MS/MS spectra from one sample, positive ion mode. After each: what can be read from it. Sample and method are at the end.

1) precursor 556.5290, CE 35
83.0853 [5%] (C6H11+)
85.1010 [8%] (C6H13+)
89.0594 [98%]
95.0852 [7%] (C7H11+)
107.1043 [5%]
111.1163 [5%] (C8H15+)
133.0855 [79%]
151.9641 [5%]
177.1117 [28%]
252.2673 [5%] (C17H34N+)
266.2834 [16%] (C18H36N+)
270.2790 [8%] (C17H36NO+)
283.1746 [6%]
284.2943 [24%] (C18H38NO+)
327.2012 [6%]
329.2673 [6%] (C19H37O4+)
371.2278 [86%]
520.5091 [20%] (C34H66NO2+ (loss of 2 H2O))
538.5184 [100%] (C34H68NO3+ (loss of H2O))
539.4154 [20%]
556.5302 [27%] (precursor)
Result: Ion C34H70NO4+, likely [M+H]+ of C34H69NO4; structure open. Retention time: 410 s.

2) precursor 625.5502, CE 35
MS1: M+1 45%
81.0694 [3%]
83.0851 [2%]
89.0593 [5%]
97.1008 [2%]
115.0862 [71%] (C5H11N2O+)
116.0701 [12%] (C5H10NO2+)
237.2203 [6%] (C16H29O+)
327.0780 [2%]
328.0811 [2%]
333.2889 [6%] (C21H37N2O+)
351.3001 [40%] (C21H39N2O2+)
352.2842 [13%] (C21H38NO3+)
369.3111 [28%] (C21H41N2O3+)
371.3263 [4%] (C21H43N2O3+)
384.1426 [4%]
387.3222 [3%]
439.2045 [3%]
440.2059 [8%]
495.2652 [3%]
496.2691 [16%]
552.3329 [7%]
607.5402 [11%] (C37H71N2O4+ (loss of H2O))
608.3932 [13%]
625.5506 [100%] (precursor)
Result: Ion C37H73N2O5+, likely [M+H]+ of C37H72N2O5; structure open. Class: Carboxylic acids and derivatives. Retention time: 410 s.
Ranked candidates for C37H72N2O5 [M+H]+: CCCCCCCCCCCCCCCC(=O)OC(CCCCCCCCCCCCC)CC(=O)NC(CCCN)C(=O)O, p=0.50; CCCCCCCCCCCCCCCC(=O)OC(CCCCCCCC)CCCCCCC(=O)NC(CCCN)C(=O)O, p=0.15; not listed, p=0.35

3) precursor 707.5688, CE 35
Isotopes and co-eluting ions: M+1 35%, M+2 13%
184.0743 [19%] (C12H10NO+)
185.0777 [5%]
518.5329 [4%]
548.5432 [5%]
566.5541 [100%]
Result: The ion is C38H80N2O7P+. Retention time: 410 s.

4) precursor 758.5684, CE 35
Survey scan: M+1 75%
86.0961 [6%] (C5H12N+)
124.9995 [5%] (C2H6O4P+)
184.0730 [100%] (C5H15NO4P+)
758.5715 [22%] (precursor)
Result: [M+H]+ of PC 34:2, C42H80NO8P (rule-based lipid annotation). Retention time: 411 s.

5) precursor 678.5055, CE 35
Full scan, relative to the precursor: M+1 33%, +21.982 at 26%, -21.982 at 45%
81.0695 [6%] (C6H9+)
83.0853 [8%] (C6H11+)
85.1006 [3%]
95.0852 [12%] (C7H11+)
137.0453 [14%]
152.0562 [8%]
173.1103 [3%]
197.9091 [3%]
269.1331 [4%]
537.4866 [100%] (C34H65O4+)
580.7230 [3%]
Result: Fragments are those of a phosphatidylethanolamine. Mass fits PE 31:0, C36H72NO8P, as [M+H]+. Only the total of carbons and double bonds is known. Retention time: 413 s.

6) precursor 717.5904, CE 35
86.0962 [9%] (C5H12N+)
89.0595 [5%]
95.0852 [4%] (C7H11+)
124.9995 [6%] (C2H6O4P+)
133.0856 [5%]
184.0730 [100%] (C5H15NO4P+)
575.5031 [4%]
576.5056 [58%]
717.5922 [5%] (precursor)
Result: Ion C40H82N2O6P+, likely [M+H]+ of C40H81N2O6P; structure open. Class: Sphingolipids. Retention time: 413 s.

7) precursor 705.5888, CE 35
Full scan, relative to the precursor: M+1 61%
86.0967 [9%] (C5H12N+)
89.0600 [4%]
125.0004 [6%] (C2H6O4P+)
184.0742 [100%] (C12H10NO+)
705.5965 [6%] (precursor)
Result: [M+H]+ of SM 34:0;O2, C39H81N2O6P (rule-based lipid annotation). Sum composition; the individual chains are not resolved. Retention time: 414 s.

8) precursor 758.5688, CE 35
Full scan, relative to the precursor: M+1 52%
86.0961 [5%] (C5H12N+)
124.9995 [6%] (C2H6O4P+)
184.0730 [100%] (C5H15NO4P+)
758.5721 [28%] (precursor)
Result: PC 34:2, C42H80NO8P, [M+H]+; phosphatidylcholine by its class-specific fragments. Only the total of carbons and double bonds is known. Retention time: 414 s.

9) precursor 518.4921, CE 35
87.0437 [9%] (C4H7O2+)
89.0593 [31%]
95.9127 [6%]
102.0673 [7%]
133.0856 [14%]
151.0958 [7%]
250.2521 [11%] (C17H32N+)
262.2523 [100%] (C18H32N+)
264.2681 [15%] (C18H34N+)
280.2629 [16%] (C18H34NO+)
425.5055 [6%]
518.4915 [24%] (precursor)
Result: Ion C34H64NO2+, likely [M+H-H2O]+ of C34H65NO3; structure open. Class: Sphingolipids. Retention time: 416 s.

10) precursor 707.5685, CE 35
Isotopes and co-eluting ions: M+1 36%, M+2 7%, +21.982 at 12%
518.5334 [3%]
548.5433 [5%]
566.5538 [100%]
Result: Ion C38H80N2O7P+, likely [M+H]+ of C38H79N2O7P; structure open. Class: Organic phosphoric acids and derivatives. Retention time: 417 s.

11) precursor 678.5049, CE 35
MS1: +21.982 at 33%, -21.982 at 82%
89.0593 [9%]
95.0851 [5%] (C7H11+)
99.9021 [5%]
115.0863 [9%]
118.8770 [5%]
121.1009 [5%] (C9H13+)
133.0857 [5%]
268.2631 [8%] (C17H34NO+)
293.1905 [6%]
295.9102 [5%]
492.3414 [5%] (C25H51NO6P+)
537.4866 [100%] (C34H65O4+)
563.5020 [9%]
Result: Lipid: PE 31:0 (C36H72NO8P, [M+H]+). Retention time: 418 s.

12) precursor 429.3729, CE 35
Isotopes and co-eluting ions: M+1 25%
71.0854 [9%] (C5H11+)
81.0696 [4%] (C6H9+)
85.1012 [4%]
95.0854 [4%]
109.1009 [5%] (C8H13+)
135.0803 [3%]
137.0958 [5%] (C9H13O+)
149.0958 [11%] (C10H13O+)
163.1114 [23%] (C11H15O+)
165.0907 [100%] (C10H13O2+)
175.1114 [7%] (C12H15O+)
177.0906 [15%] (C11H13O2+)
187.1105 [4%]
191.1063 [12%] (C12H15O2+)
201.1275 [4%]
205.1216 [17%] (C13H17O2+)
215.1427 [3%]
219.1378 [6%] (C14H19O2+)
233.1524 [4%]
261.1846 [3%]
401.3408 [4%]
411.3629 [4%]
414.3472 [3%]
429.3719 [83%] (precursor)
Result: The ion is C29H49O2+. Class: Prenol lipids. Retention time: 418 s.

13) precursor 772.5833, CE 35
86.0961 [6%] (C5H12N+)
89.0594 [8%]
124.9993 [5%] (C2H6O4P+)
133.0856 [10%]
177.1119 [5%]
184.0730 [100%] (C5H15NO4P+)
341.3404 [4%] (C22H45O2+)
755.5878 [10%]
772.5934 [22%]
Result: Best ion formula, uncertain: C43H83NO8P+. Retention time: 419 s.

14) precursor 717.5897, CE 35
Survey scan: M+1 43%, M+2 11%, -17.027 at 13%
86.0968 [9%] (C5H12N+)
125.0004 [6%] (C2H6O4P+)
184.0743 [100%] (C12H10NO+)
576.5103 [8%] (C33H71NO4P+)
717.5938 [3%] (precursor)
Result: Ion C40H82N2O6P+, likely [M+H]+ of C40H81N2O6P; structure open. Class: Sphingolipids. Retention time: 419 s.

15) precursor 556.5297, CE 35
81.0696 [3%]
85.1008 [10%] (C6H13+)
87.0437 [8%] (C4H7O2+)
89.0593 [100%]
117.0906 [3%]
133.0854 [93%]
177.1116 [27%]
221.1375 [7%]
257.2472 [3%]
266.2835 [5%] (C18H36N+)
283.1748 [10%]
284.2943 [9%] (C18H38NO+)
301.2725 [4%] (C18H37O3+)
327.2005 [10%]
371.2276 [99%]
520.5075 [8%] (C34H66NO2+ (loss of 2 H2O))
538.5182 [36%] (C34H68NO3+ (loss of H2O))
539.4147 [26%]
556.5322 [12%] (precursor)
Result: Ion C34H70NO4+, likely [M+H]+ of C34H69NO4; structure open. Retention time: 421 s.

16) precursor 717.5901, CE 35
86.0967 [6%] (C5H12N+)
89.0600 [6%]
125.0004 [6%] (C2H6O4P+)
133.0866 [4%]
184.0742 [100%] (C12H10NO+)
576.5101 [11%] (C33H71NO4P+)
717.5804 [7%] (precursor)
Result: Ion C40H82N2O6P+, likely [M+H]+ of C40H81N2O6P; structure open. Retention time: 422 s.

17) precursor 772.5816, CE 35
86.0961 [6%] (C5H12N+)
89.0593 [15%]
124.9995 [8%] (C2H6O4P+)
133.0855 [12%]
177.1117 [5%]
184.0730 [100%] (C5H15NO4P+)
341.3426 [4%]
755.5878 [11%]
Result: Best ion formula, uncertain: C43H83NO8P+. Retention time: 423 s.

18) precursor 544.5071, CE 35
150.1612 [27%]
232.2824 [34%]
252.2685 [36%] (C17H34N+)
262.2521 [74%] (C18H32N+)
264.2679 [100%] (C18H34N+)
408.3938 [32%]
426.9828 [35%]
Result: Best ion formula, uncertain: C36H66NO2+. Retention time: 424 s.

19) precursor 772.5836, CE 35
86.0962 [6%] (C5H12N+)
89.0594 [16%]
95.0852 [5%] (C7H11+)
109.1008 [4%]
124.9996 [8%] (C2H6O4P+)
133.0855 [12%]
135.0802 [4%]
165.0909 [4%] (C10H13O2+)
175.1112 [6%] (C12H15O+)
177.1119 [7%]
184.0730 [100%] (C5H15NO4P+)
341.3417 [5%] (C22H45O2+)
429.3723 [5%] (C29H49O2+)
709.6125 [4%]
755.5895 [11%]
Result: Best ion formula, uncertain: C43H83NO8P+. Retention time: 426 s.

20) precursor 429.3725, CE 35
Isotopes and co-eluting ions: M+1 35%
69.0697 [6%] (C5H9+)
71.0853 [9%] (C5H11+)
81.0696 [7%] (C6H9+)
83.0852 [4%] (C6H11+)
85.1008 [3%]
95.0853 [7%] (C7H11+)
99.0506 [3%]
107.0850 [5%] (C8H11+)
109.1009 [9%] (C8H13+)
121.1010 [6%] (C9H13+)
123.1166 [5%] (C9H15+)
135.1164 [6%] (C10H15+)
137.0959 [7%] (C9H13O+)
149.0959 [12%] (C10H13O+)
163.1114 [22%] (C11H15O+)
165.0907 [100%] (C10H13O2+)
175.1113 [6%] (C12H15O+)
177.0907 [12%] (C11H13O2+)
177.1271 [4%]
187.1112 [4%] (C13H15O+)
191.1064 [17%] (C12H15O2+)
191.8411 [4%]
205.1222 [15%] (C13H17O2+)
219.1377 [7%] (C14H19O2+)
233.1535 [4%] (C15H21O2+)
303.2326 [4%]
367.8740 [3%]
429.3730 [68%] (precursor)
Result: The ion is C29H49O2+. Class: Prenol lipids. Retention time: 428 s.

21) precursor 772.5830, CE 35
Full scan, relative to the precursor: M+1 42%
86.0961 [7%] (C5H12N+)
124.9995 [6%] (C2H6O4P+)
184.0730 [100%] (C5H15NO4P+)
772.5881 [20%] (precursor)
Result: The ion is C43H83NO8P+. Class: Glycerophospholipids. Retention time: 429 s.

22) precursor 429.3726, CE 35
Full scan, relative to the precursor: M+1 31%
69.0696 [5%] (C5H9+)
71.0853 [9%] (C5H11+)
81.0696 [5%] (C6H9+)
85.1010 [5%] (C6H13+)
95.0852 [6%] (C7H11+)
109.1010 [6%] (C8H13+)
121.1011 [3%]
149.0959 [10%] (C10H13O+)
163.0752 [4%] (C10H11O2+)
163.1115 [18%] (C11H15O+)
165.0907 [100%] (C10H13O2+)
175.1111 [6%] (C12H15O+)
177.0906 [10%] (C11H13O2+)
191.1063 [16%] (C12H15O2+)
201.1274 [5%] (C14H17O+)
205.1220 [13%] (C13H17O2+)
219.1378 [4%] (C14H19O2+)
233.1528 [3%]
345.2763 [3%]
401.3416 [5%] (C27H45O2+ (loss of C2H4))
429.3732 [76%] (precursor)
Result: The ion is C29H49O2+. Class: Prenol lipids. Retention time: 431 s.

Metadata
Sample origin: Homo sapiens
MS platform: Obitrap ID-X Tribrid
Sample metadata: time: 219 days post-mortem; decomposition stage: Skeletonised; method: reversed-phase C18, positive ESI, lipidomics; material: tibial bone; clinical group: deceased body donor
Study: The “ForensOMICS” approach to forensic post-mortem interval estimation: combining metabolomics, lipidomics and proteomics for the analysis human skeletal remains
